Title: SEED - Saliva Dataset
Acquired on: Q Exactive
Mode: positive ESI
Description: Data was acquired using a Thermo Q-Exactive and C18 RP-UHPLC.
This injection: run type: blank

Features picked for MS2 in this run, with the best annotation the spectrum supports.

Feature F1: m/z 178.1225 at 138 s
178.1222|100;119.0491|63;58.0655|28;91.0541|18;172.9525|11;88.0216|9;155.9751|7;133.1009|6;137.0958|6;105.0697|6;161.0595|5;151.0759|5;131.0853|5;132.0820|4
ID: The ion is C11H16NO+. Confidence 1.00.
Candidates for C11H16NO [M]+, with the chance of each: (3-formylphenyl)methyl-trimethylazanium, C[N+](C)(C)Cc1cccc(C=O)c1 28% | (2-formylphenyl)methyl-trimethylazanium, C[N+](C)(C)Cc1ccccc1C=O 27% | trimethyl(phenacyl)azanium, C[N+](C)(C)CC(=O)c1ccccc1 16% | (4-formylphenyl)methyl-trimethylazanium, C[N+](C)(C)Cc1ccc(C=O)cc1 4% | none of these 25%
Annotated peaks: m/z 58.0655 C3H8N+ (loss of C8H8O) | m/z 91.0541 C7H7+ (loss of C4H9NO) | m/z 105.0697 C8H9+ (loss of C3H7NO) | m/z 119.0491 C8H7O+ (loss of C3H9N) | m/z 131.0853 C10H11+ (loss of CH5NO) | m/z 133.1009 C10H13+ (loss of CH3NO) | m/z 137.0958 C9H13O+ (loss of C2H3N) | m/z 178.1222 C11H16NO+ precursor

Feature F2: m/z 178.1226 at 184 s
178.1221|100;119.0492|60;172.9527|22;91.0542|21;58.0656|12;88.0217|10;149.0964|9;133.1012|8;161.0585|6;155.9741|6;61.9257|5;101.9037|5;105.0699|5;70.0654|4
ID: The ion is C11H16NO+. Class: Benzene and substituted derivatives. Confidence 0.99.
Candidates for C11H16NO [M]+, with the chance of each: (2-formylphenyl)methyl-trimethylazanium, C[N+](C)(C)Cc1ccccc1C=O 28% | (3-formylphenyl)methyl-trimethylazanium, C[N+](C)(C)Cc1cccc(C=O)c1 22% | trimethyl(phenacyl)azanium, C[N+](C)(C)CC(=O)c1ccccc1 10% | none of these 40%
Annotated peaks: m/z 58.0656 C3H8N+ (loss of C8H8O) | m/z 70.0654 C4H8N+ (loss of C7H8O) | m/z 91.0542 C7H7+ (loss of C4H9NO) | m/z 105.0699 C8H9+ (loss of C3H7NO) | m/z 119.0492 C8H7O+ (loss of C3H9N) | m/z 133.1012 C10H13+ (loss of CH3NO) | m/z 149.0964 C10H13O+ (loss of CH3N) | m/z 178.1221 C11H16NO+ precursor

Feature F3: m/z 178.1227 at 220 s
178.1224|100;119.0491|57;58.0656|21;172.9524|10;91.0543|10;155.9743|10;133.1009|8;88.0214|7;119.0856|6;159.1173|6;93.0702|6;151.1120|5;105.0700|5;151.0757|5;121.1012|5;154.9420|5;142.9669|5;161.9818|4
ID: The ion is C11H16NO+. Confidence 1.00.
Candidates for C11H16NO [M]+, with the chance of each: (2-formylphenyl)methyl-trimethylazanium, C[N+](C)(C)Cc1ccccc1C=O 14% | trimethyl(phenacyl)azanium, C[N+](C)(C)CC(=O)c1ccccc1 14% | (3-formylphenyl)methyl-trimethylazanium, C[N+](C)(C)Cc1cccc(C=O)c1 11% | (4-formylphenyl)methyl-trimethylazanium, C[N+](C)(C)Cc1ccc(C=O)cc1 5% | none of these 56%
Annotated peaks: m/z 58.0656 C3H8N+ (loss of C8H8O) | m/z 91.0543 C7H7+ (loss of C4H9NO) | m/z 93.0702 C7H9+ (loss of C4H7NO) | m/z 105.0700 C8H9+ (loss of C3H7NO) | m/z 119.0491 C8H7O+ (loss of C3H9N) | m/z 119.0856 C9H11+ (loss of C2H5NO) | m/z 121.1012 C9H13+ (loss of C2H3NO) | m/z 133.1009 C10H13+ (loss of CH3NO) | m/z 151.1120 C10H15O+ (loss of HCN) | m/z 178.1224 C11H16NO+ precursor

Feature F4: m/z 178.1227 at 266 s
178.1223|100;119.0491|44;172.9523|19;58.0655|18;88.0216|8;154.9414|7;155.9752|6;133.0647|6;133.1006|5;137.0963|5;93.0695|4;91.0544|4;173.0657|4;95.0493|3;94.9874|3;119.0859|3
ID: The ion is C11H16NO+. Confidence 1.00.
Candidates for C11H16NO [M]+, with the chance of each: (2-formylphenyl)methyl-trimethylazanium, C[N+](C)(C)Cc1ccccc1C=O 14% | trimethyl(phenacyl)azanium, C[N+](C)(C)CC(=O)c1ccccc1 14% | (3-formylphenyl)methyl-trimethylazanium, C[N+](C)(C)Cc1cccc(C=O)c1 11% | (4-formylphenyl)methyl-trimethylazanium, C[N+](C)(C)Cc1ccc(C=O)cc1 5% | none of these 56%
Annotated peaks: m/z 58.0655 C3H8N+ (loss of C8H8O) | m/z 91.0544 C7H7+ (loss of C4H9NO) | m/z 93.0695 C7H9+ (loss of C4H7NO) | m/z 95.0493 C6H7O+ (loss of C5H9N) | m/z 119.0491 C8H7O+ (loss of C3H9N) | m/z 119.0859 C9H11+ (loss of C2H5NO) | m/z 133.0647 C9H9O+ (loss of C2H7N) | m/z 133.1006 C10H13+ (loss of CH3NO) | m/z 137.0963 C9H13O+ (loss of C2H3N) | m/z 178.1223 C11H16NO+ precursor

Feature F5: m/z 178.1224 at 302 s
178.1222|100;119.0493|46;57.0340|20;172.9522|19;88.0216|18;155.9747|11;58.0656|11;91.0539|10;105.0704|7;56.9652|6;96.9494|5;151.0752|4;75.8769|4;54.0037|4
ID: The ion is C11H16NO+. Confidence 1.00.
Candidates for C11H16NO [M]+, with the chance of each: trimethyl(phenacyl)azanium, C[N+](C)(C)CC(=O)c1ccccc1 8% | trimethyl-(4-methylbenzoyl)azanium, Cc1ccc(C(=O)[N+](C)(C)C)cc1 7% | none of these 85%
Annotated peaks: m/z 57.0340 C3H5O+ (loss of C8H11N) | m/z 58.0656 C3H8N+ (loss of C8H8O) | m/z 91.0539 C7H7+ (loss of C4H9NO) | m/z 105.0704 C8H9+ (loss of C3H7NO) | m/z 119.0493 C8H7O+ (loss of C3H9N) | m/z 178.1222 C11H16NO+ precursor

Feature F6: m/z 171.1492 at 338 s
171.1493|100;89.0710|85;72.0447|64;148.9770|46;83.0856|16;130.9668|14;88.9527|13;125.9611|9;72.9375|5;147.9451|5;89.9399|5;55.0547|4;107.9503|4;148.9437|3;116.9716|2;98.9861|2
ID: Likely formula C9H18N2O ([M+H]+, ion C9H19N2O+). Confidence 0.96.
Candidates for C9H18N2O [M+H]+, with the chance of each: 3-Cyclohexyl-1,1-dimethylurea, CN(C)C(=O)NC1CCCCC1 28% | none of these 72%
Annotated peaks: m/z 55.0547 C4H7+ (loss of C5H12N2O) | m/z 72.0447 C3H6NO+ (loss of C6H13N) | m/z 83.0856 C6H11+ (loss of C3H8N2O) | m/z 89.0710 C3H9N2O+ (loss of C6H10) | m/z 171.1493 C9H19N2O+ precursor

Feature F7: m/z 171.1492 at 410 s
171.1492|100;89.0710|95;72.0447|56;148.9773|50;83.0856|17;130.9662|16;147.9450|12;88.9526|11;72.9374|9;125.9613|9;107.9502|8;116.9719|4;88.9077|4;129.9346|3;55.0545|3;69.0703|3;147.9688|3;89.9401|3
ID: Likely formula C9H18N2O ([M+H]+, ion C9H19N2O+). Confidence 0.96.
Candidates for C9H18N2O [M+H]+, with the chance of each: 3-Cyclohexyl-1,1-dimethylurea, CN(C)C(=O)NC1CCCCC1 46% | none of these 54%
Annotated peaks: m/z 72.0447 C3H6NO+ (loss of C6H13N) | m/z 83.0856 C6H11+ (loss of C3H8N2O) | m/z 89.0710 C3H9N2O+ (loss of C6H10) | m/z 171.1492 C9H19N2O+ precursor

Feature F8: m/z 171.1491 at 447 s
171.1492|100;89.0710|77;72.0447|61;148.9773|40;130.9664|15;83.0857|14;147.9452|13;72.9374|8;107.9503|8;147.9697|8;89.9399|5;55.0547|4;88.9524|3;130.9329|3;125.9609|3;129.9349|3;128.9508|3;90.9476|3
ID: Likely formula C9H18N2O ([M+H]+, ion C9H19N2O+). Confidence 0.96.
Candidates for C9H18N2O [M+H]+, with the chance of each: 3-Cyclohexyl-1,1-dimethylurea, CN(C)C(=O)NC1CCCCC1 46% | none of these 54%
Annotated peaks: m/z 55.0547 C4H7+ (loss of C5H12N2O) | m/z 72.0447 C3H6NO+ (loss of C6H13N) | m/z 83.0857 C6H11+ (loss of C3H8N2O) | m/z 89.0710 C3H9N2O+ (loss of C6H10) | m/z 171.1492 C9H19N2O+ precursor
